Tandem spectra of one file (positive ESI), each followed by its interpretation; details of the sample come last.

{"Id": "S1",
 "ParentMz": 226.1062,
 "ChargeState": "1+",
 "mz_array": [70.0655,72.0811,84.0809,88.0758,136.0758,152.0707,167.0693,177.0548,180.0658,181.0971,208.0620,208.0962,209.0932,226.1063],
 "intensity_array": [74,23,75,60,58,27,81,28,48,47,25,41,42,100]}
Composition C11H16NO4+; not identified further. Observed at 29 s.
Peak assignments: 70.0655 = C4H8N+ loss of C7H8O4; 72.0811 = C4H10N+ loss of C7H6O4; 84.0809 = C5H10N+ loss of C6H6O4; 88.0758 = C4H10NO+ loss of C7H6O3; 136.0758 = C8H10NO+ loss of C3H6O3; 152.0707 = C8H10NO2+ loss of C3H6O2; 167.0693 = C9H11O3+ loss of C2H5NO; 177.0548 = C10H9O3+ loss of CH7NO; 180.0658 = C9H10NO3+ loss of C2H6O; 208.0962 = C11H14NO3+ loss of H2O; 226.1063 = precursor

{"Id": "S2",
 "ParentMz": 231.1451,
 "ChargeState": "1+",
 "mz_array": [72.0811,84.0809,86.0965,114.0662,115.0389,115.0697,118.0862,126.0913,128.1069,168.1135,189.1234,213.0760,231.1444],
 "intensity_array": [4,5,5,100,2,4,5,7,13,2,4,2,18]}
Ion C9H19N4O3+, likely [M+H]+ of C9H18N4O3; structure open. Observed at 30 s.
Chance of each structure for C9H18N4O3 [M+H]+: 0.30 CC(C)C(NC(=O)CN(C)C(=N)N)C(=O)O; 0.07 CC(NC(=N)N)C(=O)NC(C(=O)O)C(C)C (in silico); 0.63 other
Peak assignments: 84.0809 = C5H10N+ loss of C4H9N3O3; 86.0965 = C5H12N+ loss of C4H7N3O3; 114.0662 = C4H8N3O+ loss of C5H11NO2; 118.0862 = C5H12NO2+ loss of C4H7N3O; 126.0913 = C7H12NO+ loss of C2H7N3O2; 128.1069 = C7H14NO+ loss of C2H5N3O2; 189.1234 = C8H17N2O3+ loss of CH2N2; 231.1444 = precursor

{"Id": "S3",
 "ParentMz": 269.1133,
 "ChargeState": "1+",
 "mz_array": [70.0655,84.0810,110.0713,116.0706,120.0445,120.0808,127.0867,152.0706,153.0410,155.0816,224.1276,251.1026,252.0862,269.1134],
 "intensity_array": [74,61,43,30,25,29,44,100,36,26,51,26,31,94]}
Ion C12H17N2O5+, likely [M+H]+ of C12H16N2O5; structure open. Observed at 31 s.
Peak assignments: 70.0655 = C4H8N+ loss of C8H9NO5; 84.0810 = C5H10N+ loss of C7H7NO5; 116.0706 = C5H10NO2+ loss of C7H7NO3; 120.0445 = C7H6NO+ loss of C5H11NO4; 120.0808 = C8H10N+ loss of C4H7NO5; 127.0867 = C6H11N2O+ loss of C6H6O4; 152.0706 = C8H10NO2+ loss of C4H7NO3; 153.0410 = C7H7NO3+•; 155.0816 = C7H11N2O2+ loss of C5H6O3; 251.1026 = C12H15N2O4+ loss of H2O; 252.0862 = C12H14NO5+ loss of NH3; 269.1134 = precursor

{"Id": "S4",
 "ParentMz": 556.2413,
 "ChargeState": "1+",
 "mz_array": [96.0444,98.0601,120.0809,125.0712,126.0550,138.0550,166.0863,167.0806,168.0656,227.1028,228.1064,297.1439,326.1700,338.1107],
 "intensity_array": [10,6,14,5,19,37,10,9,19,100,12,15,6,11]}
Not annotated. Observed at 32 s.

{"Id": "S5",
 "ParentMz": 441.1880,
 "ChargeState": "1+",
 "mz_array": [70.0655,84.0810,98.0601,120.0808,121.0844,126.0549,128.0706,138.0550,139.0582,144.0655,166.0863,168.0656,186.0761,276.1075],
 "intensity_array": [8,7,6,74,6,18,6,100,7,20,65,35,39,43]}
Ion C20H29N2O9+, likely [M+H]+ of C20H28N2O9; structure open. Observed at 33 s.
Peak assignments: 70.0655 = C4H8N+; 84.0810 = C5H10N+; 98.0601 = C5H8NO+; 120.0808 = C8H10N+; 126.0549 = C6H8NO2+; 128.0706 = C6H10NO2+; 138.0550 = C7H8NO2+; 144.0655 = C6H10NO3+; 166.0863 = C9H12NO2+; 168.0656 = C8H10NO3+; 186.0761 = C8H12NO4+; 276.1075 = C11H18NO7+ loss of C9H11NO2

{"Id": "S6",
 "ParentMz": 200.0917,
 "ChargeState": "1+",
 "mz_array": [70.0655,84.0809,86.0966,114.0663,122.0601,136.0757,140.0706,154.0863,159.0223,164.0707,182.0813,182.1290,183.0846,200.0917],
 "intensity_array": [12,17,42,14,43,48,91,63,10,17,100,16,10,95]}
Composition C9H14NO4+; not identified further. Observed at 35 s.
Peak assignments: 70.0655 = C4H8N+ loss of C5H6O4; 84.0809 = C5H10N+ loss of C4H4O4; 86.0966 = C5H12N+ loss of C4H2O4; 122.0601 = C7H8NO+ loss of C2H6O3; 136.0757 = C8H10NO+ loss of CH2O2 + H2O; 140.0706 = C7H10NO2+ loss of C2H4O2; 154.0863 = C8H12NO2+ loss of CH2O2; 164.0707 = C9H10NO2+ loss of 2 H2O; 182.0813 = C9H12NO3+ loss of H2O; 200.0917 = precursor

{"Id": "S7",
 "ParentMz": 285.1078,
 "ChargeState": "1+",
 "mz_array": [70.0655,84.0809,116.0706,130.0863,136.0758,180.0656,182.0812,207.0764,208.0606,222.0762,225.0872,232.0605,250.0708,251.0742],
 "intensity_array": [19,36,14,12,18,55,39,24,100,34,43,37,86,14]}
Composition C12H17N2O6+; not identified further. Observed at 36 s.
Peak assignments: 70.0655 = C4H8N+; 84.0809 = C5H10N+; 116.0706 = C5H10NO2+ loss of C7H7NO4; 130.0863 = C6H12NO2+ loss of C6H5NO4; 136.0758 = C8H10NO+ loss of C4H7NO5; 180.0656 = C9H10NO3+ loss of C3H7NO3; 182.0812 = C9H12NO3+ loss of C3H5NO3; 207.0764 = C10H11N2O3+ loss of C2H6O3; 208.0606 = C10H10NO4+ loss of C2H7NO2; 222.0762 = C11H12NO4+ loss of CH5NO2; 225.0872 = C10H13N2O4+ loss of C2H4O2; 232.0605 = C12H10NO4+ loss of 2 H2O + NH3; 250.0708 = C12H12NO5+ loss of H2O + NH3

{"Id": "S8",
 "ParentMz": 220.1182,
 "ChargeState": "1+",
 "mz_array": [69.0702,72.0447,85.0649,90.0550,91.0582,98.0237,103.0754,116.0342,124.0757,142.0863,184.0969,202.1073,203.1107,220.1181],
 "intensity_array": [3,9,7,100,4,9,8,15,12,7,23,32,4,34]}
Neutral formula C9H17NO5 ([M+H]+); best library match pantothenic acid, SMILES CC(C)(CO)C(O)C(=O)NCCC(=O)O. Observed at 36 s.
Peak assignments: 69.0702 = C5H9+ loss of C4H9NO5; 72.0447 = C3H6NO+ loss of C6H12O4; 85.0649 = C5H9O+ loss of C4H9NO4; 90.0550 = C3H8NO2+ loss of C6H10O3; 98.0237 = C4H4NO2+ loss of C5H14O3; 103.0754 = C5H11O2+ loss of C4H7NO3; 116.0342 = C4H6NO3+ loss of C5H12O2; 124.0757 = C7H10NO+ loss of C2H8O4; 142.0863 = C7H12NO2+ loss of C2H6O3; 184.0969 = C9H14NO3+ loss of 2 H2O; 202.1073 = C9H16NO4+ loss of H2O; 220.1181 = precursor

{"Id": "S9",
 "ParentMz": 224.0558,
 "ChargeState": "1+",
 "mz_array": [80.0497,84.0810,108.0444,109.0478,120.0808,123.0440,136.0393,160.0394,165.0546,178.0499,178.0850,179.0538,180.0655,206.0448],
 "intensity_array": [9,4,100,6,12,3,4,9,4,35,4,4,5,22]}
Ion C10H10NO5+, likely [M+H]+ of C10H9NO5; structure open. Observed at 37 s.
Chance of each structure for C10H9NO5 [M+H]+: 0.09 O=Cc1ccc2n1C(CC(=O)O)C(=O)OC2 (in silico); 0.04 O=C1C=CC(=NC(CC(=O)O)C(=O)O)C=C1 (in silico); 0.87 other
Peak assignments: 80.0497 = C5H6N+ loss of C5H4O5; 108.0444 = C6H6NO+ loss of C4H4O4; 160.0394 = C9H6NO2+ loss of CH2O2 + H2O; 165.0546 = C9H9O3+ loss of CHNO2; 178.0499 = C9H8NO3+ loss of CH2O2; 180.0655 = C9H10NO3+ loss of CO2; 206.0448 = C10H8NO4+ loss of H2O

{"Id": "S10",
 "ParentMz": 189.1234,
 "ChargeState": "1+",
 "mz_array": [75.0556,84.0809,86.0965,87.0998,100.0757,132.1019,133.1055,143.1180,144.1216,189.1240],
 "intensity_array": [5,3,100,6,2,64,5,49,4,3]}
Ion C8H17N2O3+, likely [M+H]+ of C8H16N2O3; structure open. Likely class: Carboxylic acids and derivatives. Observed at 38 s.
Chance of each structure for C8H16N2O3 [M+H]+: 0.15 Gly-Ile, CCC(C)C(NC(=O)CN)C(=O)O; 0.12 Gly-Leu, CC(C)CC(NC(=O)CN)C(=O)O; 0.73 other
Peak assignments: 75.0556 = C2H7N2O+ loss of C6H10O2; 86.0965 = C5H12N+ loss of C3H5NO3; 132.1019 = C6H14NO2+ loss of C2H3NO; 143.1180 = C7H15N2O+ loss of CH2O2; 189.1240 = precursor

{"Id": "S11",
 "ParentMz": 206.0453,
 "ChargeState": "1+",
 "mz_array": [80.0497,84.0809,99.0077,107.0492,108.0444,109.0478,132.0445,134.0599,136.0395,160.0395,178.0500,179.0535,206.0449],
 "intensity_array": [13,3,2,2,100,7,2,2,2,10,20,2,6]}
Composition C10H8NO4+; not identified further. Observed at 39 s.
Peak assignments: 108.0444 = C6H6NO+ loss of C4H2O3; 160.0395 = C9H6NO2+ loss of CH2O2; 178.0500 = C9H8NO3+ loss of CO; 206.0449 = precursor

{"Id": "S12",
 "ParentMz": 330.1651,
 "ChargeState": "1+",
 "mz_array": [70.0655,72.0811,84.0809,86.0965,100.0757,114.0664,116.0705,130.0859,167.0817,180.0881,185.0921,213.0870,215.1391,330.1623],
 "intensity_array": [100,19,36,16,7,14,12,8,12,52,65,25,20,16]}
Ion C14H24N3O6+, likely [M+H]+ of C14H23N3O6; structure open. Observed at 40 s.
Peak assignments: 70.0655 = C4H8N+; 72.0811 = C4H10N+; 84.0809 = C5H10N+; 86.0965 = C5H12N+; 100.0757 = C5H10NO+; 114.0664 = C4H8N3O+; 116.0705 = C5H10NO2+; 130.0859 = C6H12NO2+; 167.0817 = C8H11N2O2+ loss of C6H13NO4; 185.0921 = C8H13N2O3+ loss of C6H11NO3; 213.0870 = C9H13N2O4+ loss of C5H11NO2; 215.1391 = C10H19N2O3+ loss of C4H5NO3; 330.1623 = precursor

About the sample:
Sample origin: Mus musculus
Instrument: Q Exactive
Preparation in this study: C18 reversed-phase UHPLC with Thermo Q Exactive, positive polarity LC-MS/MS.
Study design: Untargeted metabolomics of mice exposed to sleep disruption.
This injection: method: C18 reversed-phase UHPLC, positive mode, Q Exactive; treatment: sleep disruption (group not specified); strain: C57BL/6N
Project: ONR MouseStudy
